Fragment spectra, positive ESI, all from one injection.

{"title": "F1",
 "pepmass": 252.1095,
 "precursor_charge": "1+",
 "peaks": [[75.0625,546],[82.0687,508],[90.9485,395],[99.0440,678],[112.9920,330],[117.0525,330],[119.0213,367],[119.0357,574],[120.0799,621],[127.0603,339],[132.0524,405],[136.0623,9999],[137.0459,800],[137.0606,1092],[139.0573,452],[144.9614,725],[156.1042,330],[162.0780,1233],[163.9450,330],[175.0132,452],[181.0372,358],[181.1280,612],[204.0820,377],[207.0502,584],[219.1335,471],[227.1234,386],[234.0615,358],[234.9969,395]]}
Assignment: Likely formula C10H13N5O3 ([M+H]+, ion C10H14N5O3+). Retention time: 0.8 min.
Assigned peaks: 99.0440 = C5H7O2+; 119.0357 = C5H3N4+; 120.0799 = C8H10N+; 136.0623 = C5H6N5+; 137.0459 = C5H5N4O+; 162.0780 = C7H8N5+; 207.0502 = C8H7N4O3+
Candidates for C10H13N5O3 [M+H]+, with the chance of each: 14% cordycepin, Nc1ncnc2c1ncn2C1OC(CO)CC1O; 6% 5'-deoxyadenosine, CC1OC(n2cnc3c(N)ncnc32)C(O)C1O; 5% Oxetanocin A, Nc1ncnc2c1ncn2C1OC(CO)C1CO; 4% Deoxyadenosine, Nc1ncnc2c1ncn2C1CC(O)C(CO)O1; 71% something else

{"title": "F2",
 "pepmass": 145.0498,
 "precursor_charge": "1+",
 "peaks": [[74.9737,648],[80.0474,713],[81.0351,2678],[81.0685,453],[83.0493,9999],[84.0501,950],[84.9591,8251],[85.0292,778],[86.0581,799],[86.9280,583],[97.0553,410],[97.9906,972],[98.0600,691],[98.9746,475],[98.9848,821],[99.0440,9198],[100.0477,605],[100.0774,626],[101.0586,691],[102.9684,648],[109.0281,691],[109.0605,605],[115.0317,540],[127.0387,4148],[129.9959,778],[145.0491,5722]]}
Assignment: Ion formula C6H9O4+; adduct and structure open. Retention time: 0.9 min.
Assigned peaks: 83.0493 = C5H7O+; 85.0292 = C4H5O2+; 99.0440 = C5H7O2+; 101.0586 = C5H9O2+; 109.0281 = C6H5O2+; 127.0387 = C6H7O3+; 145.0491 = precursor

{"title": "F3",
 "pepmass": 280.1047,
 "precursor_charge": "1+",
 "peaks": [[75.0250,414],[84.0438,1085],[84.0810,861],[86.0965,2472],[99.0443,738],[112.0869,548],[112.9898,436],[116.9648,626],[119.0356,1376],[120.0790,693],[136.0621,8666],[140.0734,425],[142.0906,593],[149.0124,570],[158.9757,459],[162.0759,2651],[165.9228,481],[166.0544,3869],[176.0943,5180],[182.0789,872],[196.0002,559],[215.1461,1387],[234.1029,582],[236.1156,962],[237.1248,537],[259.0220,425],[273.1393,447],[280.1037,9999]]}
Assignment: Ion formula C11H14N5O4+; adduct and structure open. Retention time: 0.7 min.
Assigned peaks: 84.0438 = C4H6NO+; 84.0810 = C5H10N+; 99.0443 = C5H7O2+; 112.0869 = C5H10N3+; 119.0356 = C5H3N4+; 136.0621 = C5H6N5+; 176.0943 = C10H12N2O+•; 182.0789 = C7H10N4O2+•; 280.1037 = precursor
Candidates for C11H13N5O4 [M+H]+, with the chance of each: 14% decoyinine, C=C1OC(CO)(n2cnc3c(N)ncnc32)C(O)C1O; 5% CC(Nc1[nH]cnc2ncnc1-2)C1OC1(CO)C(=O)O (in silico); 4% Nc1ncnc2c1ncn2C12COCC(O1)C(O)C2O; 77% something else

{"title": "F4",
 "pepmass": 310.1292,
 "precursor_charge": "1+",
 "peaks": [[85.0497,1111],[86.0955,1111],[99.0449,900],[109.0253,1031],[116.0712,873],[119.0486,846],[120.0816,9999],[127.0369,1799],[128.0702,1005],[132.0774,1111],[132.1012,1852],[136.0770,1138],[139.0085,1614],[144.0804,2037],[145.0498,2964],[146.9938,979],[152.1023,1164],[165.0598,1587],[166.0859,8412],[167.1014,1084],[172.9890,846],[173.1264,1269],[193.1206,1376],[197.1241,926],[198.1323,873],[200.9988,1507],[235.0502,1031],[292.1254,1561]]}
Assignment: Ion formula C15H20NO6+; adduct and structure open. Retention time: 1.1 min.
Assigned peaks: 86.0955 = C5H12N+; 99.0449 = C5H7O2+; 116.0712 = C5H10NO2+; 119.0486 = C8H7O+; 120.0816 = C8H10N+; 128.0702 = C6H10NO2+; 132.1012 = C6H14NO2+; 144.0804 = C10H10N+; 145.0498 = C6H9O4+; 166.0859 = C9H12NO2+

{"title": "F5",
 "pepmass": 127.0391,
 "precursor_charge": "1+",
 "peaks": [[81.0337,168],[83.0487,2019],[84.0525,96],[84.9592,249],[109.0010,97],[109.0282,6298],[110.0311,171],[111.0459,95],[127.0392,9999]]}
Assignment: Ion formula C6H7O3+; adduct and structure open. Retention time: 1.2 min.
Assigned peaks: 83.0487 = C5H7O+; 109.0282 = C6H5O2+; 127.0392 = precursor

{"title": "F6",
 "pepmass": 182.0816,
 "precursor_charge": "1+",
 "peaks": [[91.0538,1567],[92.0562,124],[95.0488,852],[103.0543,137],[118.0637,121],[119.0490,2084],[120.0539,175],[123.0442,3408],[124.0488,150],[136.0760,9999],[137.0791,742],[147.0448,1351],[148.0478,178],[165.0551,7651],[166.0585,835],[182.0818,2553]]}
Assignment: Neutral formula C9H11NO3 ([M+H]+); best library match Tyrosine, SMILES NC(Cc1ccc(O)cc1)C(=O)O. Retention time: 0.5 min.
Assigned peaks: 91.0538 = C7H7+; 95.0488 = C6H7O+; 103.0543 = C8H7+; 119.0490 = C8H7O+; 123.0442 = C7H7O2+; 136.0760 = C8H10NO+; 147.0448 = C9H7O2+; 165.0551 = C9H9O3+; 182.0818 = precursor

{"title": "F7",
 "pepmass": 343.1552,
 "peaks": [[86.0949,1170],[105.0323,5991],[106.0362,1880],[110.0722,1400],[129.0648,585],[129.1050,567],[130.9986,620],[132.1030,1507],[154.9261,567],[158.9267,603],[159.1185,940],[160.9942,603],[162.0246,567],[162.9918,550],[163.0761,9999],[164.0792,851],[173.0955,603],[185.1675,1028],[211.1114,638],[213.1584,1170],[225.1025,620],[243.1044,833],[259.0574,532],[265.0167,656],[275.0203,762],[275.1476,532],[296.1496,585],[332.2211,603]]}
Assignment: Unassigned. Retention time: 1.4 min.

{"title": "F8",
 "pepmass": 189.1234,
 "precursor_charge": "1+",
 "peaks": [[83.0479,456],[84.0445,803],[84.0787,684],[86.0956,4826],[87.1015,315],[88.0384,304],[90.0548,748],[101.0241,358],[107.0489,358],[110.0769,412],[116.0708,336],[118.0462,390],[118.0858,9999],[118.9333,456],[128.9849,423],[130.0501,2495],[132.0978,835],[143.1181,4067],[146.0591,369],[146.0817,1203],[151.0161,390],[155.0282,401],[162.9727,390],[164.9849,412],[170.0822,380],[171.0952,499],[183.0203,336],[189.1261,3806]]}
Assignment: Likely formula C8H16N2O3 ([M+H]+, ion C8H17N2O3+). Retention time: 0.5 min.
Assigned peaks: 84.0445 = C4H6NO+; 86.0956 = C5H12N+; 90.0548 = C3H8NO2+; 118.0858 = C5H12NO2+; 130.0501 = C5H8NO3+; 143.1181 = C7H15N2O+; 146.0817 = C6H12NO3+
Candidates for C8H16N2O3 [M+H]+, with the chance of each: 14% Ala-Val, CC(N)C(=O)NC(C(=O)O)C(C)C; 7% Gly-Ile, CCC(C)C(NC(=O)CN)C(=O)O; 79% something else

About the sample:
Species: Homo sapiens
Acquired on: maXis
Preparation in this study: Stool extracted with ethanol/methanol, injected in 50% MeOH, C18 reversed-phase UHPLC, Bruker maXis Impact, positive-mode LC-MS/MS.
Material: stool
Recent antibiotic use: <1 month
Clinical group: rotavirus vaccine non-responder
Extract: ethanol extraction
Dataset: CMI - UVA Fecal Metabolomics 10.11.2018
